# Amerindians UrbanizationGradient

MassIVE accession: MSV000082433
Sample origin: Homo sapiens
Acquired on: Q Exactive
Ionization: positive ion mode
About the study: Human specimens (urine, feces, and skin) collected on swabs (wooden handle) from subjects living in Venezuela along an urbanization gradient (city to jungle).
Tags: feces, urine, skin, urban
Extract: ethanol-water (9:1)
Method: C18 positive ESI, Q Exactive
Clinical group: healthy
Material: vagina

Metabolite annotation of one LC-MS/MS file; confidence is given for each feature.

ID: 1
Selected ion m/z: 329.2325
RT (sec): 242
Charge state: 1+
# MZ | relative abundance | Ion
311.2215 | 1501 | C18H31O4+ loss of H2O
293.2107 | 9999 | C18H29O3+ loss of 2 H2O
275.2004 | 2597 | C18H27O2+ loss of 3 H2O
211.1331 | 3584 | C12H19O3+
193.1225 | 2805 | 
173.1177 | 2090 | C9H17O3+
163.1120 | 3039 | C11H15O+
157.1226 | 3872 | C9H17O2+
151.1119 | 1564 | C10H15O+
139.1119 | 3603 | C9H15O+
125.0963 | 3017 | 
121.1013 | 2092 | 
119.0856 | 1522 | C9H11+
109.1014 | 3376 | C8H13+
107.0857 | 1974 | C8H11+
99.0805 | 2768 | C6H11O+
97.1013 | 2973 | C7H13+
95.0857 | 2802 | C7H11+
95.0493 | 2170 | C6H7O+
93.0700 | 2176 | C7H9+
83.0858 | 2766 | C6H11+
83.0494 | 1656 | C5H7O+
81.0701 | 3152 | C6H9+
81.0338 | 1965 | C5H5O+
71.0860 | 3344 | C5H11+
69.0703 | 1891 | C5H9+
67.0547 | 2766 | C5H7+
55.0548 | 2041 | C4H7+
Likely formula C18H32O5 ([M+H]+, ion C18H33O5+).

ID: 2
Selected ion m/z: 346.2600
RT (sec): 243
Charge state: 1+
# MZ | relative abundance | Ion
311.2211 | 3047 | C18H31O4+ loss of H2O + NH3
293.2108 | 9999 | C18H29O3+ loss of 2 H2O + NH3
275.2007 | 2009 | C18H27O2+ loss of H9NO3
211.1332 | 7089 | 
193.1226 | 4367 | 
189.1125 | 1476 | C9H17O4+
173.1180 | 2191 | C9H17O3+
163.1121 | 2098 | C11H15O+
157.1225 | 4365 | C9H17O2+
155.1069 | 1642 | C9H15O2+
151.1122 | 1344 | C10H15O+
149.0965 | 1365 | C10H13O+
139.1120 | 2827 | C9H15O+
125.0964 | 2580 | 
121.1012 | 1510 | 
111.0806 | 1422 | C7H11O+
109.1014 | 2157 | C8H13+
107.0858 | 1566 | C8H11+
99.0806 | 2336 | C6H11O+
97.1013 | 1689 | C7H13+
95.0858 | 2336 | C7H11+
95.0492 | 1766 | C6H7O+
93.0701 | 1885 | C7H9+
83.0858 | 2023 | C6H11+
81.0701 | 1842 | C6H9+
81.0337 | 1682 | C5H5O+
71.0859 | 2031 | C5H11+
67.0546 | 1394 | C5H7+
Likely formula C18H32O5 ([M+NH4]+, ion C18H36NO5+).

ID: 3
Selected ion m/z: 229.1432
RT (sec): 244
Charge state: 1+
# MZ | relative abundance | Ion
212.0656 | 2353 | 
211.1332 | 9438 | C12H19O3+ loss of H2O
193.1226 | 9999 | C12H17O2+ loss of 2 H2O
175.1483 | 2015 | 
175.1121 | 2710 | C12H15O+ loss of 3 H2O
157.1015 | 1941 | C12H13+ loss of H8O4
147.1171 | 2710 | C11H15+ loss of CH6O4
133.1013 | 1749 | 
131.0855 | 1070 | C10H11+ loss of C2H10O4
121.1013 | 1350 | 
119.0857 | 2461 | C9H11+
111.0806 | 2057 | C7H11O+
109.1015 | 3557 | C8H13+
105.0702 | 1733 | C8H9+
99.0442 | 1239 | C5H7O2+
97.1014 | 1426 | C7H13+
95.0857 | 4318 | C7H11+
95.0493 | 3127 | C6H7O+
93.0699 | 1498 | C7H9+
91.0543 | 1390 | C7H7+
83.0858 | 5805 | C6H11+
83.0495 | 1494 | C5H7O+
81.0702 | 3330 | C6H9+
81.0338 | 6113 | C5H5O+
79.0546 | 1111 | C6H7+
69.0704 | 1604 | C5H9+
67.0547 | 2369 | C5H7+
55.0548 | 1623 | C4H7+
Composition C12H21O4+; not identified further.

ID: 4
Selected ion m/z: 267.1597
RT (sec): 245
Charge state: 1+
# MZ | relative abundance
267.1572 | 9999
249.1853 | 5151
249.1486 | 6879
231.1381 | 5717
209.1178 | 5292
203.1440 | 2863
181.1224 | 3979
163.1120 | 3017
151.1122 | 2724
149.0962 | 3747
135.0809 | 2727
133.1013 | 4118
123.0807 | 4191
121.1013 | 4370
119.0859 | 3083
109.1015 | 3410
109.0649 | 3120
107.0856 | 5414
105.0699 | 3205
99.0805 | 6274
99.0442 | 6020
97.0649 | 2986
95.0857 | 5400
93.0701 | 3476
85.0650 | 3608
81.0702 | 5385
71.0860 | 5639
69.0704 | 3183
No confident match or formula.

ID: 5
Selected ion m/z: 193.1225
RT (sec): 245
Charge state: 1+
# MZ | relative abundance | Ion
193.1228 | 8319 | C12H17O2+ precursor
176.1069 | 2717 | 
175.1484 | 3850 | 
175.1122 | 3515 | C12H15O+ loss of H2O
161.0601 | 4689 | 
151.9502 | 2013 | 
150.0623 | 6171 | 
147.1173 | 5009 | C11H15+ loss of CH2O2
135.1169 | 6474 | C10H15+ loss of C2H2O2
135.0806 | 3867 | C9H11O+ loss of C3H6O
135.0441 | 4782 | C8H7O2+ loss of C4H10
133.1015 | 9999 | 
133.0650 | 6908 | C9H9O+ loss of C3H8O
131.0857 | 2335 | C10H11+ loss of C2H6O2
128.0199 | 2746 | 
119.0857 | 5126 | C9H11+ loss of C3H6O2
119.0497 | 3325 | C8H7O+ loss of C4H10O
107.9600 | 8695 | 
107.0855 | 4624 | C8H11+ loss of C4H6O2
105.0701 | 6874 | C8H9+ loss of C4H8O2
95.0857 | 2453 | C7H11+ loss of C5H6O2
95.0493 | 5146 | C6H7O+ loss of C6H10O
93.0700 | 4270 | C7H9+
91.0543 | 2359 | C7H7+
83.0858 | 2546 | C6H11+
81.0701 | 3911 | C6H9+
81.0338 | 9003 | C5H5O+
56.9653 | 3012 | 
Composition C12H17O2+; not identified further.
